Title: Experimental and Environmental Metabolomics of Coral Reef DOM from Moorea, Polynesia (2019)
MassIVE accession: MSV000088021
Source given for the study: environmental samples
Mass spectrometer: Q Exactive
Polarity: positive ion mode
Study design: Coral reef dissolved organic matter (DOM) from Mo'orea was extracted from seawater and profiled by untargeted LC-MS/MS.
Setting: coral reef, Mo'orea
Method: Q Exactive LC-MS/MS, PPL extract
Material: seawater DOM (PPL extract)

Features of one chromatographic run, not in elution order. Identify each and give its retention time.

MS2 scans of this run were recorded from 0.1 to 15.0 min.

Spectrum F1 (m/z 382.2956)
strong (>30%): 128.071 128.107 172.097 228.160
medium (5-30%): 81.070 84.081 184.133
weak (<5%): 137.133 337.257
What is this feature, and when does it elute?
Best ion formula, uncertain: C22H40NO4+. (p = 0.85). Eluted at 11.57 min.
Annotated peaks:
- 81.070 C6H9+
- 84.081 C5H10N+
- 128.071 C6H10NO2+
- 128.107 C7H14NO+
- 172.097 C8H14NO3+
- 184.133 C10H18NO2+
- 228.160 C12H22NO3+

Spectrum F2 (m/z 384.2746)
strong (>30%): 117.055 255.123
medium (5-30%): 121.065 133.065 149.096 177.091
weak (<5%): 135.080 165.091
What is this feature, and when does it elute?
Composition C21H38NO5+; not identified further. Class: Benzene and substituted derivatives. (p = 1.00). Eluted at 10.87 min.
Annotated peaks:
- 117.055 C5H9O3+
- 121.065 C8H9O+
- 133.065 C9H9O+
- 149.096 C10H13O+
- 177.091 C11H13O2+
- 255.123 C13H19O5+

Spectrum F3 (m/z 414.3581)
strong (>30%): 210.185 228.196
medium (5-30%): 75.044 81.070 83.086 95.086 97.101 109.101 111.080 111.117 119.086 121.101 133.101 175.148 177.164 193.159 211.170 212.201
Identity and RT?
Best ion formula, uncertain: C24H48NO4+. (p = 0.85). Eluted at 11.26 min.
Annotated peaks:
- 75.044 C3H7O2+
- 81.070 C6H9+
- 83.086 C6H11+
- 95.086 C7H11+
- 97.101 C7H13+
- 109.101 C8H13+
- 111.080 C7H11O+
- 111.117 C8H15+
- 119.086 C9H11+
- 121.101 C9H13+
- 133.101 C10H13+
- 175.148 C13H19+
- 177.164 C13H21+
- 193.159 C13H21O+
- 210.185 C13H24NO+
- 211.170 C13H23O2+
- 212.201 C13H26NO+
- 228.196 C13H26NO2+

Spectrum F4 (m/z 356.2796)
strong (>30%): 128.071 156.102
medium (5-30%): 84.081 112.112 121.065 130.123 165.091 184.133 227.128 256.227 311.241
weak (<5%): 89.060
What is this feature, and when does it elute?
Composition C20H38NO4+; not identified further. (p = 0.96). Eluted at 11.30 min.
Annotated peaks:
- 84.081 C5H10N+
- 112.112 C7H14N+
- 121.065 C8H9O+
- 128.071 C6H10NO2+
- 130.123 C7H16NO+
- 156.102 C8H14NO2+
- 165.091 C10H13O2+
- 184.133 C10H18NO2+
- 227.128 C12H19O4+
- 256.227 C15H30NO2+

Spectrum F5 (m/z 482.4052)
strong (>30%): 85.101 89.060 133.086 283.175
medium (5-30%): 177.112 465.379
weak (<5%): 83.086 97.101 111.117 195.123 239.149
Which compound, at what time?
Likely formula C25H52O7 ([M+NH4]+, ion C25H56NO7+). Class: Organooxygen compounds. (p = 0.99). Eluted at 10.92 min.
Annotated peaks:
- 85.101 C6H13+
- 111.117 C8H15+
- 195.123 C8H19O5+
- 239.149 C10H23O6+
- 283.175 C12H27O7+
- 465.379 C25H53O7+
Ranked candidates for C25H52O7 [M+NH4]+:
- CCCCCCCCCCCCCOCCOCCOCCOCCOCCOCCO (30%)
- CC(C)CCCCCCCCCCOCCOCCOCCOCCOCCOCCO (9%)
- not listed (61%)

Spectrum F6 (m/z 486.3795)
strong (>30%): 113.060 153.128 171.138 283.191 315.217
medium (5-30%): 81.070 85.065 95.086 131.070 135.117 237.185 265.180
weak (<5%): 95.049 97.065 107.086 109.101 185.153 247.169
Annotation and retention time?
Likely formula C27H48O6 ([M+NH4]+, ion C27H52NO6+). (p = 0.91). Eluted at 11.77 min.
Annotated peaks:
- 81.070 C6H9+
- 85.065 C5H9O+
- 95.086 C7H11+
- 97.065 C6H9O+
- 107.086 C8H11+
- 113.060 C6H9O2+
- 131.070 C6H11O3+
- 135.117 C10H15+
- 153.128 C10H17O+
- 171.138 C10H19O2+
- 237.185 C15H25O2+
- 265.180 C16H25O3+
- 283.191 C16H27O4+
- 315.217 C17H31O5+

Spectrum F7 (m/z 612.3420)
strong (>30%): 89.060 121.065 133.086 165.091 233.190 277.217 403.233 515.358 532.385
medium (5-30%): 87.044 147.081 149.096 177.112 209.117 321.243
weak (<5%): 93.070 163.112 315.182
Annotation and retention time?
Composition C28H54NO11S+; not identified further. Class: Benzene and substituted derivatives. (p = 0.97). Eluted at 11.78 min.
Annotated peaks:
- 87.044 C4H7O2+
- 89.060 C4H9O2+
- 93.070 C7H9+
- 121.065 C8H9O+
- 133.086 C6H13O3+
- 147.081 C10H11O+
- 149.096 C10H13O+
- 163.112 C11H15O+
- 165.091 C10H13O2+
- 177.112 C8H17O4+
- 209.117 C12H17O3+
- 233.190 C16H25O+
- 277.217 C18H29O2+
- 321.243 C20H33O3+
- 403.233 C20H35O8+
- 515.358 C28H51O8+
- 532.385 C28H54NO8+

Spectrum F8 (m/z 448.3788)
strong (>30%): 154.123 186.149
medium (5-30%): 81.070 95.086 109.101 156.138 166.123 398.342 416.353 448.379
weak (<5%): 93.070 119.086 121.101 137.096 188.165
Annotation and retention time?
Best ion formula, uncertain: C28H50NO3+. (p = 0.87). Eluted at 11.67 min.
Annotated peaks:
- 81.070 C6H9+
- 95.086 C7H11+
- 109.101 C8H13+
- 119.086 C9H11+
- 121.101 C9H13+
- 137.096 C9H13O+
- 154.123 C9H16NO+
- 156.138 C9H18NO+
- 166.123 C10H16NO+
- 186.149 C10H20NO2+
- 398.342 C27H44NO+
- 416.353 C27H46NO2+
- 448.379 precursor

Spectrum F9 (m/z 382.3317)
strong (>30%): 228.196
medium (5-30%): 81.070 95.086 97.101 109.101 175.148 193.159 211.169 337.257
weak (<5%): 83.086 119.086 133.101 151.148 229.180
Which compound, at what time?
Best ion formula, uncertain: C23H44NO3+. (p = 0.64). Eluted at 11.08 min.
Annotated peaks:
- 81.070 C6H9+
- 83.086 C6H11+
- 95.086 C7H11+
- 97.101 C7H13+
- 109.101 C8H13+
- 133.101 C10H13+
- 175.148 C13H19+
- 193.159 C13H21O+
- 211.169 C13H23O2+
- 228.196 C13H26NO2+

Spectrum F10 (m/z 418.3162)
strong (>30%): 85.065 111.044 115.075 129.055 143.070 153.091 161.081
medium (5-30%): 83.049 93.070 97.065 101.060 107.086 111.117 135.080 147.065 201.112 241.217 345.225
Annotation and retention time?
Likely formula C22H40O6 ([M+NH4]+, ion C22H44NO6+). Class: Fatty Acyls. (p = 0.96). Eluted at 11.15 min.
Annotated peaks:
- 83.049 C5H7O+
- 85.065 C5H9O+
- 93.070 C7H9+
- 97.065 C6H9O+
- 101.060 C5H9O2+
- 107.086 C8H11+
- 111.044 C6H7O2+
- 111.117 C8H15+
- 115.075 C6H11O2+
- 129.055 C6H9O3+
- 135.080 C9H11O+
- 143.070 C7H11O3+
- 147.065 C6H11O4+
- 153.091 C9H13O2+
- 161.081 C7H13O4+
- 201.112 C10H17O4+
- 241.217 C15H29O2+

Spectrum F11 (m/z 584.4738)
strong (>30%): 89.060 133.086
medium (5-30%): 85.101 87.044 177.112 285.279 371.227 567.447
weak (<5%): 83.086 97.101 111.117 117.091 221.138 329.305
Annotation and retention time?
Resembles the [M+NH4]+ spectrum of Polidocanol (CCCCCCCCCCCCOCCOCCOCCOCCOCCOCCOCCOCCOCCO, m/z 600.4681); the precursor differs by -O. Likely C30H62O9, observed as [M+NH4]+. Most simply one oxygen fewer (a deoxy form), position undetermined. Treat the relationship as a lead only. Eluted at 11.40 min.
Annotated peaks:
- 83.086 C6H11+
- 85.101 C6H13+
- 87.044 C4H7O2+
- 89.060 C4H9O2+
- 97.101 C7H13+
- 111.117 C8H15+
- 117.091 C6H13O2+
- 133.086 C6H13O3+
- 177.112 C8H17O4+
- 221.138 C10H21O5+
- 285.279 C18H37O2+
- 371.227 C16H35O9+
- 567.447 C30H63O9+

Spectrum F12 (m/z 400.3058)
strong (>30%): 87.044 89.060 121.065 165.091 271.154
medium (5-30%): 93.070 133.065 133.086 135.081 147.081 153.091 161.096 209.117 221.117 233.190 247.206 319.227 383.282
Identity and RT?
Composition C22H42NO5+; not identified further. (p = 0.97). Eluted at 10.95 min.
Annotated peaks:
- 87.044 C4H7O2+
- 93.070 C7H9+
- 121.065 C8H9O+
- 133.065 C9H9O+
- 135.081 C9H11O+
- 147.081 C10H11O+
- 153.091 C9H13O2+
- 161.096 C11H13O+
- 165.091 C10H13O2+
- 209.117 C12H17O3+
- 271.154 C14H23O5+
- 319.227 C20H31O3+

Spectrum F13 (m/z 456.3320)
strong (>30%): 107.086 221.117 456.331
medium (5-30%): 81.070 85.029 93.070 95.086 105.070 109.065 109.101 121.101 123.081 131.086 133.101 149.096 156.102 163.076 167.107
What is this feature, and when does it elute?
Best ion formula, uncertain: C25H46NO6+. (p = 0.56). Eluted at 10.86 min.
Annotated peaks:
- 81.070 C6H9+
- 85.029 C4H5O2+
- 93.070 C7H9+
- 95.086 C7H11+
- 105.070 C8H9+
- 107.086 C8H11+
- 109.065 C7H9O+
- 109.101 C8H13+
- 121.101 C9H13+
- 123.081 C8H11O+
- 131.086 C10H11+
- 133.101 C10H13+
- 149.096 C10H13O+
- 156.102 C8H14NO2+
- 163.076 C10H11O2+
- 167.107 C10H15O2+
- 221.117 C13H17O3+
- 456.331 precursor

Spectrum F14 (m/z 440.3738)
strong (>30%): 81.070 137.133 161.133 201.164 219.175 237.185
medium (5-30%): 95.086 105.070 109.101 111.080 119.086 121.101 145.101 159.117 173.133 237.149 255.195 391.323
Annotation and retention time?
Composition C26H50NO4+; not identified further. (p = 0.91). Eluted at 11.59 min.
Annotated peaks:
- 81.070 C6H9+
- 95.086 C7H11+
- 105.070 C8H9+
- 109.101 C8H13+
- 111.080 C7H11O+
- 119.086 C9H11+
- 121.101 C9H13+
- 137.133 C10H17+
- 145.101 C11H13+
- 159.117 C12H15+
- 161.133 C12H17+
- 173.133 C13H17+
- 201.164 C15H21+
- 219.175 C15H23O+
- 237.149 C14H21O3+
- 237.185 C15H25O2+
- 255.195 C15H27O3+

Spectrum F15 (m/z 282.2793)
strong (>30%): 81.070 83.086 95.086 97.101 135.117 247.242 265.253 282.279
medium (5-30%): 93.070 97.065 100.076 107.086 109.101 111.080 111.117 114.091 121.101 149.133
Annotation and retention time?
Composition C18H36NO+; not identified further. Class: Fatty Acyls. (p = 1.00). Eluted at 11.25 min.
Annotated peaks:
- 81.070 C6H9+
- 83.086 C6H11+
- 93.070 C7H9+
- 95.086 C7H11+
- 97.065 C6H9O+
- 97.101 C7H13+
- 100.076 C5H10NO+
- 107.086 C8H11+
- 109.101 C8H13+
- 111.080 C7H11O+
- 111.117 C8H15+
- 114.091 C6H12NO+
- 121.101 C9H13+
- 135.117 C10H15+
- 149.133 C11H17+
- 247.242 C18H31+
- 265.253 C18H33O+
- 282.279 precursor

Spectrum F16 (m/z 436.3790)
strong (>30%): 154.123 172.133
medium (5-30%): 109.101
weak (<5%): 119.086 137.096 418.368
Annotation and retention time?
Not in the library, but it fragments like FA 18:1 amide of gamma-aminobutyric acid offset by +68.0626 = +C5H8. So [M+H]+ of C27H49NO3. The scaffold is a hypothesis. Eluted at 11.51 min.
Annotated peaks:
- 109.101 C8H13+
- 154.123 C9H16NO+
- 172.133 C9H18NO2+

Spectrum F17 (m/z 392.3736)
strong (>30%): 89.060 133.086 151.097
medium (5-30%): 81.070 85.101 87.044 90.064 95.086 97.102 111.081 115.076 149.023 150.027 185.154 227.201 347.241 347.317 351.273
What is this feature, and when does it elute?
Likely formula C22H46O4 ([M+NH4]+, ion C22H50NO4+). Class: Organooxygen compounds. (p = 0.97). Eluted at 11.44 min.
Annotated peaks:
- 81.070 C6H9+
- 85.101 C6H13+
- 87.044 C4H7O2+
- 95.086 C7H11+
- 97.102 C7H13+
- 111.081 C7H11O+
- 115.076 C6H11O2+
- 151.097 C6H15O4+
- 185.154 C11H21O2+
- 347.317 C20H43O4+
Ranked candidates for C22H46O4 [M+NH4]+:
- 2-[2-(2-hexadecoxyethoxy)ethoxy]ethanol, CCCCCCCCCCCCCCCCOCCOCCOCCO (50%)
- not listed (50%)

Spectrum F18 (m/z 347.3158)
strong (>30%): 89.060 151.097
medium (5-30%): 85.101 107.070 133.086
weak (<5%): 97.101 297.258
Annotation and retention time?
Composition C20H43O4+; not identified further. Class: Organooxygen compounds. (p = 1.00). Eluted at 11.45 min.
Annotated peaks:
- 85.101 C6H13+
- 107.070 C4H11O3+
- 151.097 C6H15O4+

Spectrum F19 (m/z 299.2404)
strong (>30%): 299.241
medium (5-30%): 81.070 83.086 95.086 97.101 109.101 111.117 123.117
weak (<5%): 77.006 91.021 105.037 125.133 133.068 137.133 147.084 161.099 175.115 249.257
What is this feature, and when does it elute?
Likely formula C18H34OS ([M+H]+, ion C18H35OS+). (p = 0.91). Eluted at 11.04 min.
Annotated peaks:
- 77.006 C2H5OS+
- 81.070 C6H9+
- 83.086 C6H11+
- 91.021 C3H7OS+
- 95.086 C7H11+
- 97.101 C7H13+
- 105.037 C4H9OS+
- 109.101 C8H13+
- 111.117 C8H15+
- 123.117 C9H15+
- 125.133 C9H17+
- 133.068 C6H13OS+
- 137.133 C10H17+
- 147.084 C7H15OS+
- 161.099 C8H17OS+
- 175.115 C9H19OS+
- 249.257 C18H33+
- 299.241 precursor

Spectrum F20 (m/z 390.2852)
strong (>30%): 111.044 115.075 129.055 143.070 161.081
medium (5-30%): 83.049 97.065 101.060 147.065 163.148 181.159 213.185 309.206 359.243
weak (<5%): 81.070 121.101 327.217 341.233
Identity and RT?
Likely formula C20H36O6 ([M+NH4]+, ion C20H40NO6+). Class: Fatty Acyls. (p = 1.00). Eluted at 10.85 min.
Annotated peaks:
- 83.049 C5H7O+
- 97.065 C6H9O+
- 101.060 C5H9O2+
- 111.044 C6H7O2+
- 115.075 C6H11O2+
- 129.055 C6H9O3+
- 143.070 C7H11O3+
- 147.065 C6H11O4+
- 161.081 C7H13O4+
- 163.148 C12H19+
- 181.159 C12H21O+
- 213.185 C13H25O2+
- 309.206 C18H29O4+
- 359.243 C19H35O6+

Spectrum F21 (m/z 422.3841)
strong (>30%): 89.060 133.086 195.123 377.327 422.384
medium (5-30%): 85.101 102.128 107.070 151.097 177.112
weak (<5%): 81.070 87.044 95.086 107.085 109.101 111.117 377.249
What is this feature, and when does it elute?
Likely formula C23H48O5 ([M+NH4]+, ion C23H52NO5+). Class: Organooxygen compounds. (p = 0.97). Eluted at 10.93 min.
Annotated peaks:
- 81.070 C6H9+
- 85.101 C6H13+
- 107.070 C4H11O3+
- 111.117 C8H15+
- 151.097 C6H15O4+
- 195.123 C8H19O5+
- 377.327 C21H45O5+
- 422.384 precursor
Ranked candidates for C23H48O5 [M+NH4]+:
- 2-[2-[2-(2-pentadecoxyethoxy)ethoxy]ethoxy]ethanol, CCCCCCCCCCCCCCCOCCOCCOCCOCCO (45%)
- CCCCCCCCCCCC(C)CCOCCOCCOCCOCCO (in silico) (3%)
- not listed (52%)

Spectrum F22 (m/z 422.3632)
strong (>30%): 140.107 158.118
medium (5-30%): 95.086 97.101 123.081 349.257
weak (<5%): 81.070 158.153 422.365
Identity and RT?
Level 3: related to FA 18:1 amide of gamma-aminobutyric acid, with +C4H6 (+54.0470 Da). That gives C26H47NO3 ([M+H]+). The formula is firmer than the structure. Eluted at 11.41 min.
Annotated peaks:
- 81.070 C6H9+
- 95.086 C7H11+
- 97.101 C7H13+
- 123.081 C8H11O+
- 140.107 C8H14NO+
- 158.118 C8H16NO2+
- 422.365 precursor

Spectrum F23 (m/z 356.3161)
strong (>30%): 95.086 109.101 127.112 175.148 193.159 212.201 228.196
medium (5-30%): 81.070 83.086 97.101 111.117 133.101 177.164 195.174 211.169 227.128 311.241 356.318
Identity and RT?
Composition C21H42NO3+; not identified further. (p = 0.94). Eluted at 11.06 min.
Annotated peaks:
- 81.070 C6H9+
- 83.086 C6H11+
- 95.086 C7H11+
- 97.101 C7H13+
- 109.101 C8H13+
- 111.117 C8H15+
- 127.112 C8H15O+
- 133.101 C10H13+
- 175.148 C13H19+
- 177.164 C13H21+
- 193.159 C13H21O+
- 195.174 C13H23O+
- 211.169 C13H23O2+
- 212.201 C13H26NO+
- 228.196 C13H26NO2+
- 356.318 precursor

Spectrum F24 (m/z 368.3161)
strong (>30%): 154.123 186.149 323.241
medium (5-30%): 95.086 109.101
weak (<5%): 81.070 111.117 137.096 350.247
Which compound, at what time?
Likely formula C22H41NO3 ([M+H]+, ion C22H42NO3+). (p = 0.94). Eluted at 11.17 min.
Annotated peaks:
- 95.086 C7H11+
- 109.101 C8H13+
- 154.123 C9H16NO+
- 186.149 C10H20NO2+
